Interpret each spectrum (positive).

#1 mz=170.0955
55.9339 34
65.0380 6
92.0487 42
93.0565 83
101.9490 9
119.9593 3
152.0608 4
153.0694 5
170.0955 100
Ion formula C12H12N+; adduct and structure open. Likely class: Benzene and substituted derivatives. RT 0.4 min.
Assigned peaks: 65.0380 = C5H5+ loss of C7H7N; 92.0487 = C6H6N+ loss of C6H6; 93.0565 = C6H7N+•; 153.0694 = C12H9+ loss of NH3; 170.0955 = C12H12N+ precursor

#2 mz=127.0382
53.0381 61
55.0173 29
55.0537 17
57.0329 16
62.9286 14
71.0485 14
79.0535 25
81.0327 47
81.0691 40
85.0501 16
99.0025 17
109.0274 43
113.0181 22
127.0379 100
Ion formula C6H7O3+; adduct and structure open. RT 0.4 min.
Assigned peaks: 53.0381 = C4H5+ loss of C2H2O3; 55.0173 = C3H3O+ loss of C3H4O2; 55.0537 = C4H7+ loss of C2O3; 57.0329 = C3H5O+ loss of C3H2O2; 71.0485 = C4H7O+ loss of C2O2; 81.0327 = C5H5O+ loss of CH2O2; 109.0274 = C6H5O2+ loss of H2O; 127.0379 = C6H7O3+ precursor

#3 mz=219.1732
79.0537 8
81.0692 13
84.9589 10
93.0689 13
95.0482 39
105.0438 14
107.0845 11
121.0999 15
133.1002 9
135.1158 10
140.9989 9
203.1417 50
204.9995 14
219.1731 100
Ion formula C15H23O+; adduct and structure open. RT 0.5 min.
Possible structures (probability): 3,5-Di-tert-butyl-4-hydroxybenzyl alcohol, CC(C)(C)c1cc(CO)cc(C(C)(C)C)c1O as [M+H-H2O]+, p=19%; Muurolladie-3-One, CC1=CC2C(CC1=O)C(C)=CCC2C(C)C as [M+H]+, p=4%; other, p=77%
Assigned peaks: 79.0537 = C6H7+ loss of C9H16O; 81.0692 = C6H9+ loss of C9H14O; 93.0689 = C7H9+ loss of C8H14O; 95.0482 = C6H7O+ loss of C9H16; 107.0845 = C8H11+ loss of C7H12O; 121.0999 = C9H13+ loss of C6H10O; 133.1002 = C10H13+ loss of C5H10O; 135.1158 = C10H15+ loss of C5H8O; 203.1417 = C14H19O+ loss of CH4; 219.1731 = C15H23O+ precursor

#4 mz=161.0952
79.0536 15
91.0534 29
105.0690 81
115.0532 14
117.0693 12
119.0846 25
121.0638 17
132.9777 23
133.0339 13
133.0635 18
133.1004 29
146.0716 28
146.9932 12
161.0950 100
Ion formula C11H13O+; adduct and structure open. RT 0.5 min.
Assigned peaks: 79.0536 = C6H7+ loss of C5H6O; 91.0534 = C7H7+ loss of C4H6O; 105.0690 = C8H9+ loss of C3H4O; 115.0532 = C9H7+ loss of C2H6O; 117.0693 = C9H9+ loss of C2H4O; 119.0846 = C9H11+ loss of C2H2O; 121.0638 = C8H9O+ loss of C3H4; 133.0635 = C9H9O+ loss of C2H4; 133.1004 = C10H13+ loss of CO; 146.0716 = C10H10O+•; 161.0950 = C11H13O+ precursor

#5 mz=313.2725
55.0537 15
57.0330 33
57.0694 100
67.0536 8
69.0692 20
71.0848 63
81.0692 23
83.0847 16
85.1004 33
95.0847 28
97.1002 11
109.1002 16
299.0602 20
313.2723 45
Lipid MG 16:0 (C19H38O4, [M+H-H2O]+); chains and positions are not fixed. RT 0.5 min.
Assigned peaks: 55.0537 = C4H7+; 57.0330 = C3H5O+; 57.0694 = C4H9+; 67.0536 = C5H7+; 69.0692 = C5H9+; 71.0848 = C5H11+; 81.0692 = C6H9+; 83.0847 = C6H11+; 85.1004 = C6H13+; 95.0847 = C7H11+; 97.1002 = C7H13+; 109.1002 = C8H13+; 313.2723 = C19H37O3+ precursor

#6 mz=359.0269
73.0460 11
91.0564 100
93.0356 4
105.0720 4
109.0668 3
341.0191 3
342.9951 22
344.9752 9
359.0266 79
Not annotated. RT 0.6 min.

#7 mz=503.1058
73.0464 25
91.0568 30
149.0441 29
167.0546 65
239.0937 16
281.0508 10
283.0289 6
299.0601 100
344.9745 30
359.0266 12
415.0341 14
No annotation. RT 0.6 min.

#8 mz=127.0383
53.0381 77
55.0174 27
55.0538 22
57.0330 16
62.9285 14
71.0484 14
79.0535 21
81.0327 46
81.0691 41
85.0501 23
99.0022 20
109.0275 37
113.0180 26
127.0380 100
Ion formula C6H7O3+; adduct and structure open. RT 0.6 min.
Assigned peaks: 53.0381 = C4H5+ loss of C2H2O3; 55.0174 = C3H3O+ loss of C3H4O2; 55.0538 = C4H7+ loss of C2O3; 57.0330 = C3H5O+ loss of C3H2O2; 71.0484 = C4H7O+ loss of C2O2; 81.0327 = C5H5O+ loss of CH2O2; 109.0275 = C6H5O2+ loss of H2O; 127.0380 = C6H7O3+ precursor

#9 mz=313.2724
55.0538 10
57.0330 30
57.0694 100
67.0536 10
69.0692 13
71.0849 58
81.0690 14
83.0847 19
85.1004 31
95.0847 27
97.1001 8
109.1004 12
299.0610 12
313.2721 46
Ion formula C19H37O3+; adduct and structure open. Likely class: Glycerolipids. RT 0.7 min.
Assigned peaks: 55.0538 = C4H7+; 57.0330 = C3H5O+; 57.0694 = C4H9+; 67.0536 = C5H7+; 69.0692 = C5H9+; 71.0849 = C5H11+; 81.0690 = C6H9+; 83.0847 = C6H11+; 85.1004 = C6H13+; 95.0847 = C7H11+; 97.1001 = C7H13+; 109.1004 = C8H13+; 313.2721 = C19H37O3+ precursor

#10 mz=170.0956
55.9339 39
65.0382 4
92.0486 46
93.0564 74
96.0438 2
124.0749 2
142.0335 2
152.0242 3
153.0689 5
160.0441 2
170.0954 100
Ion formula C12H12N+; adduct and structure open. Likely class: Benzene and substituted derivatives. RT 0.8 min.
Assigned peaks: 65.0382 = C5H5+ loss of C7H7N; 92.0486 = C6H6N+ loss of C6H6; 93.0564 = C6H7N+•; 153.0689 = C12H9+ loss of NH3; 170.0954 = C12H12N+ precursor

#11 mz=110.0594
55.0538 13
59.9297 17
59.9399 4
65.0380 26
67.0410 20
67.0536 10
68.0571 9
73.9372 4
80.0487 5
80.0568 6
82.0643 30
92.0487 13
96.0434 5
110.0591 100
Ion C6H8NO+, likely [M+H]+ of C6H7NO; structure open. RT 0.8 min.
Assigned peaks: 55.0538 = C4H7+ loss of C2HNO; 65.0380 = C5H5+ loss of CH3NO; 67.0536 = C5H7+ loss of HNCO; 80.0487 = C5H6N+ loss of CH2O; 82.0643 = C5H8N+ loss of CO; 92.0487 = C6H6N+ loss of H2O; 96.0434 = C5H6NO+ loss of CH2; 110.0591 = C6H8NO+ precursor

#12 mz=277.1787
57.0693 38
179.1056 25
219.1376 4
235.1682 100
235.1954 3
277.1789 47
Ion formula C17H25O3+; adduct and structure open. RT 0.8 min.
Assigned peaks: 57.0693 = C4H9+; 179.1056 = C11H15O2+ loss of C6H10O; 235.1682 = C15H23O2+ loss of C2H2O; 277.1789 = C17H25O3+ precursor

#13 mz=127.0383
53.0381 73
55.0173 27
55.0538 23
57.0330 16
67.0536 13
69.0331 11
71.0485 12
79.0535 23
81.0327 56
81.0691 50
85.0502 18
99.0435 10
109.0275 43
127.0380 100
Ion formula C6H7O3+; adduct and structure open. RT 0.8 min.
Assigned peaks: 53.0381 = C4H5+ loss of C2H2O3; 55.0173 = C3H3O+ loss of C3H4O2; 55.0538 = C4H7+ loss of C2O3; 57.0330 = C3H5O+ loss of C3H2O2; 69.0331 = C4H5O+ loss of C2H2O2; 71.0485 = C4H7O+ loss of C2O2; 81.0327 = C5H5O+ loss of CH2O2; 99.0435 = C5H7O2+ loss of CO; 109.0275 = C6H5O2+ loss of H2O; 127.0380 = C6H7O3+ precursor

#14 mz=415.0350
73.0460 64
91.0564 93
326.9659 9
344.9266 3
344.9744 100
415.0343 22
No confident match or formula. RT 0.8 min.

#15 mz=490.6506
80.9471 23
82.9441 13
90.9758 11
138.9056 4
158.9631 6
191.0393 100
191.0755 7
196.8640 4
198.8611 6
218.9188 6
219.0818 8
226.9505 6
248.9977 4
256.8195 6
No annotation. RT 1.0 min.

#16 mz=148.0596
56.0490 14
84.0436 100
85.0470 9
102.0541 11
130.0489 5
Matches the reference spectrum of glutamic acid. Formula C5H9NO4, ion [M+H]+, structure C(N)(CCC(=O)O)C(=O)O. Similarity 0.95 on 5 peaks. RT 1.0 min.
Assigned peaks: 56.0490 = C3H6N+ loss of C2H4O4; 84.0436 = C4H6NO+ loss of CH2O2 + H2O; 102.0541 = C4H8NO2+ loss of CH2O2; 130.0489 = C5H8NO3+ loss of H2O

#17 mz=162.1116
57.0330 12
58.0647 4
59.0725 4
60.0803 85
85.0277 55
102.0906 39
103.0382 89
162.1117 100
Ion formula C7H16NO3+; adduct and structure open. Likely class: Organonitrogen compounds. RT 1.0 min.
Assigned peaks: 57.0330 = C3H5O+ loss of C4H11NO2; 58.0647 = C3H8N+ loss of C4H8O3; 60.0803 = C3H10N+ loss of C4H6O3; 85.0277 = C4H5O2+ loss of C3H11NO; 102.0906 = C5H12NO+ loss of C2H4O2; 103.0382 = C4H7O3+ loss of C3H9N; 162.1117 = C7H16NO3+ precursor

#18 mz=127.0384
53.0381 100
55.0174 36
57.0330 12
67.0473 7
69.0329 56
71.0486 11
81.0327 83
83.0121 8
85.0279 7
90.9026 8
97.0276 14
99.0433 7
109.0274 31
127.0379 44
Ion formula C6H7O3+; adduct and structure open. RT 1.1 min.
Assigned peaks: 53.0381 = C4H5+ loss of C2H2O3; 55.0174 = C3H3O+ loss of C3H4O2; 57.0330 = C3H5O+ loss of C3H2O2; 69.0329 = C4H5O+ loss of C2H2O2; 71.0486 = C4H7O+ loss of C2O2; 81.0327 = C5H5O+ loss of CH2O2; 83.0121 = C4H3O2+ loss of C2H4O; 85.0279 = C4H5O2+ loss of C2H2O; 97.0276 = C5H5O2+ loss of CH2O; 99.0433 = C5H7O2+ loss of CO; 109.0274 = C6H5O2+ loss of H2O; 127.0379 = C6H7O3+ precursor

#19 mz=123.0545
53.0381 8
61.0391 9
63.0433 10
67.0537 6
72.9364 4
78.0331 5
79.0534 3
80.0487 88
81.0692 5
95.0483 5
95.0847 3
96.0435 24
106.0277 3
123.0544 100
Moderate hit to Nicotinamide, NC(=O)c1cccnc1; C6H6N2O as [M+H]+. The formula is firmer than the structure. The isomer Isonicotinamide (NC(=O)c1ccncc1) fits about as well. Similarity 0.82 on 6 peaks. RT 1.1 min.
Assigned peaks: 53.0381 = C4H5+ loss of C2H2N2O; 78.0331 = C5H4N+ loss of CH3NO; 80.0487 = C5H6N+ loss of HNCO; 96.0435 = C5H6NO+ loss of HCN; 106.0277 = C6H4NO+ loss of NH3; 123.0544 = C6H7N2O+ precursor

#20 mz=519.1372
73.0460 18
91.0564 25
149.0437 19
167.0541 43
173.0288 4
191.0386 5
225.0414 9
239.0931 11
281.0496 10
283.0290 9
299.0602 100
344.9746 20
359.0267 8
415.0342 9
No confident match or formula. RT 1.1 min.

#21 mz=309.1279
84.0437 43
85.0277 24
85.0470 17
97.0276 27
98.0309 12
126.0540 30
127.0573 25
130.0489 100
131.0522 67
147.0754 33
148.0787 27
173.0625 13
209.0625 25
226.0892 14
Ion C11H21N2O8+, likely [M+H]+ of C11H20N2O8; structure open. RT 1.1 min.
Possible structures for C11H20N2O8 [M+H]+ (probability): NC(=O)CCC(NC1OC(CO)C(O)C(O)C1O)C(=O)O, p=25%; NC(=O)CCC(NC1(CO)OC(CO)C(O)C1O)C(=O)O, p=8%; other, p=67%
Assigned peaks: 84.0437 = C4H6NO+; 85.0277 = C4H5O2+; 97.0276 = C5H5O2+; 126.0540 = C6H8NO2+ loss of C5H13NO6; 130.0489 = C5H8NO3+ loss of C6H13NO5; 147.0754 = C5H11N2O3+ loss of C6H10O5

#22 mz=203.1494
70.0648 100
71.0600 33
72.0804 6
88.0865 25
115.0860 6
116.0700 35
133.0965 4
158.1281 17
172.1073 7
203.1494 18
Level 2: Symmetric dimethylarginine | C8H18N4O2 | [M+H]+ | CN=C(NC)NCCCC(N)C(=O)O The isomer N,N-dimethylarginine (CN(C)C(=N)NCCCC(N)C(=O)O) fits about as well. Compound class: Carboxylic acids and derivatives. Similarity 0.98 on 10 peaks. RT 1.2 min.
Assigned peaks: 70.0648 = C4H8N+ loss of C4H11N3O2; 71.0600 = C3H7N2+ loss of C5H12N2O2; 72.0804 = C4H10N+ loss of C4H9N3O2; 88.0865 = C3H10N3+ loss of C5H9NO2; 115.0860 = C5H11N2O+ loss of C3H8N2O; 116.0700 = C5H10NO2+ loss of C3H9N3; 133.0965 = C5H13N2O2+ loss of C3H6N2; 158.1281 = C7H16N3O+ loss of CH3NO; 172.1073 = C7H14N3O2+ loss of CH5N; 203.1494 = C8H19N4O2+ precursor

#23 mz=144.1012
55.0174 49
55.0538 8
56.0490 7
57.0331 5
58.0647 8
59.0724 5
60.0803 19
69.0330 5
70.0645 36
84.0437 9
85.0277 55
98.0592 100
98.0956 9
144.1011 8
Ion formula C7H14NO2+; adduct and structure open. RT 1.2 min.
Assigned peaks: 55.0174 = C3H3O+ loss of C4H11NO; 55.0538 = C4H7+ loss of C3H7NO2; 56.0490 = C3H6N+ loss of C4H8O2; 57.0331 = C3H5O+ loss of C4H9NO; 58.0647 = C3H8N+ loss of C4H6O2; 60.0803 = C3H10N+ loss of C4H4O2; 69.0330 = C4H5O+ loss of C3H9NO; 70.0645 = C4H8N+ loss of C3H6O2; 84.0437 = C4H6NO+ loss of C3H8O; 85.0277 = C4H5O2+ loss of C3H9N; 98.0592 = C5H8NO+ loss of C2H6O; 98.0956 = C6H12N+ loss of CH2O2; 144.1011 = C7H14NO2+ precursor

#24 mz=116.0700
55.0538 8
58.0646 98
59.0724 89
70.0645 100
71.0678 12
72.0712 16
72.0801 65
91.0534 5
Ion formula C5H10NO2+; adduct and structure open. May be an in-source fragment. RT 1.2 min.
Assigned peaks: 55.0538 = C4H7+ loss of CH3NO2; 58.0646 = C3H8N+ loss of C2H2O2; 70.0645 = C4H8N+ loss of CH2O2; 72.0801 = C4H10N+ loss of CO2

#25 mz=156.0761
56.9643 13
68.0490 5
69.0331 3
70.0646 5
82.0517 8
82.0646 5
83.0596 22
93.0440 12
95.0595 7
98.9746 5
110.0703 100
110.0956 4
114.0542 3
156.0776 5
Putatively histidine (C6H9N3O2, [M+H]+): NC(Cc1cnc[nH]1)C(=O)O. Compound class: Carboxylic acids and derivatives. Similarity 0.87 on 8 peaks. RT 1.2 min.
Assigned peaks: 68.0490 = C4H6N+ loss of C2H4N2O2; 83.0596 = C4H7N2+ (piece *Cc1cnc[nH]1); 93.0440 = C5H5N2+ loss of CH5NO2; 95.0595 = C5H7N2+ loss of CH3NO2; 110.0703 = C5H8N3+ histidine immonium

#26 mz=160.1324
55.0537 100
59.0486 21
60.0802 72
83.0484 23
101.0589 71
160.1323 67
Ion formula C8H18NO2+; adduct and structure open. RT 1.3 min.
Assigned peaks: 55.0537 = C4H7+ loss of C4H11NO2; 59.0486 = C3H7O+ loss of C5H11NO; 60.0802 = C3H10N+ loss of C5H8O2; 83.0484 = C5H7O+ loss of C3H11NO; 101.0589 = C5H9O2+ loss of C3H9N; 160.1323 = C8H18NO2+ precursor

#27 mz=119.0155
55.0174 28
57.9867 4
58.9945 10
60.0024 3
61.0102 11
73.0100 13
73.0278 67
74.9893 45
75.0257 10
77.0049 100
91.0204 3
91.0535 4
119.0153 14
Ion formula probably C4H7O2S+. This ion alone may not settle the call. RT 1.3 min.
Assigned peaks: 55.0174 = C3H3O+ loss of CH4OS; 58.9945 = C2H3S+ loss of C2H4O2; 61.0102 = C2H5S+ loss of C2H2O2; 73.0100 = C3H5S+ loss of CH2O2; 73.0278 = C3H5O2+ loss of CH2S; 74.9893 = C2H3OS+ loss of C2H4O; 75.0257 = C3H7S+ loss of CO2; 77.0049 = C2H5OS+ loss of C2H2O; 119.0153 = C4H7O2S+ precursor

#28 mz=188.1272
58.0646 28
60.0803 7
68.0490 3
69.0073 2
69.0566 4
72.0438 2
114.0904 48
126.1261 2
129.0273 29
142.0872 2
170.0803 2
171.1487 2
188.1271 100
Ion formula C9H18NO3+; adduct and structure open. RT 1.3 min.
Assigned peaks: 58.0646 = C3H8N+ loss of C6H10O3; 60.0803 = C3H10N+ loss of C6H8O3; 68.0490 = C4H6N+ loss of C5H12O3; 114.0904 = C6H12NO+ loss of C3H6O2; 188.1271 = C9H18NO3+ precursor

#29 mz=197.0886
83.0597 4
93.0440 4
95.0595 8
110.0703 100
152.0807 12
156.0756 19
Ion C7H14N2NaO3+, likely [M+Na]+ of C7H14N2O3; structure open. Likely class: Carboxylic acids and derivatives. This ion alone may not settle the call. RT 1.3 min.
Assigned peaks: 95.0595 = C5H7N2+ loss of C2H7NaO3

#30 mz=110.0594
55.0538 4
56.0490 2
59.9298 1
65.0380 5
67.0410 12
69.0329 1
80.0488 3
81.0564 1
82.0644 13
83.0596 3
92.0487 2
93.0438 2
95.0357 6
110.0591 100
Ion C6H8NO+, likely [M+H]+ of C6H7NO; structure open. RT 1.4 min.
Assigned peaks: 55.0538 = C4H7+ loss of C2HNO; 56.0490 = C3H6N+ loss of C3H2O; 65.0380 = C5H5+ loss of CH3NO; 69.0329 = C4H5O+ loss of C2H3N; 80.0488 = C5H6N+ loss of CH2O; 82.0644 = C5H8N+ loss of CO; 92.0487 = C6H6N+ loss of H2O; 95.0357 = C5H5NO+•; 110.0591 = C6H8NO+ precursor

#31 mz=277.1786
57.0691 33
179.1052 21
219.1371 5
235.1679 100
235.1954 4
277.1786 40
Ion formula C17H25O3+; adduct and structure open. RT 1.4 min.
Assigned peaks: 57.0691 = C4H9+; 179.1052 = C11H15O2+ loss of C6H10O; 219.1371 = C14H19O2+ loss of C3H6O; 235.1679 = C15H23O2+ loss of C2H2O; 277.1786 = C17H25O3+ precursor

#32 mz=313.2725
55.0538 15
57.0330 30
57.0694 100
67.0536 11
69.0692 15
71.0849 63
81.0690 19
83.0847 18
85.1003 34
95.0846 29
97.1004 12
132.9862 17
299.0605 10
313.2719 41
Lipid MG 16:0 (C19H38O4, [M+H-H2O]+); chains and positions are not fixed. RT 1.4 min.
Assigned peaks: 55.0538 = C4H7+; 57.0330 = C3H5O+; 57.0694 = C4H9+; 67.0536 = C5H7+; 69.0692 = C5H9+; 71.0849 = C5H11+; 81.0690 = C6H9+; 83.0847 = C6H11+; 85.1003 = C6H13+; 95.0846 = C7H11+; 97.1004 = C7H13+; 313.2719 = C19H37O3+ precursor

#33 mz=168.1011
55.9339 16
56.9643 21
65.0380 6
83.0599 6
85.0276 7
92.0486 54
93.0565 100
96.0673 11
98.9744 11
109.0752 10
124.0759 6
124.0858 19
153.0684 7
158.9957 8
Ion C9H14NO2+, likely [M+H]+ of C9H13NO2; structure open. RT 1.4 min.
Assigned peaks: 65.0380 = C5H5+ loss of C4H9NO2; 85.0276 = C4H5O2+ loss of C5H9N; 92.0486 = C6H6N+ loss of C3H8O2; 93.0565 = C6H7N+•

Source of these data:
Organism or sample type: Homo sapiens
Mass spectrometer: Orbitrap Fusion Lumos
Run details: material: plasma (NIST SRM 1950); extract: cold ethanol protein precipitation; method: C18 HSS T3, positive mode
Dataset: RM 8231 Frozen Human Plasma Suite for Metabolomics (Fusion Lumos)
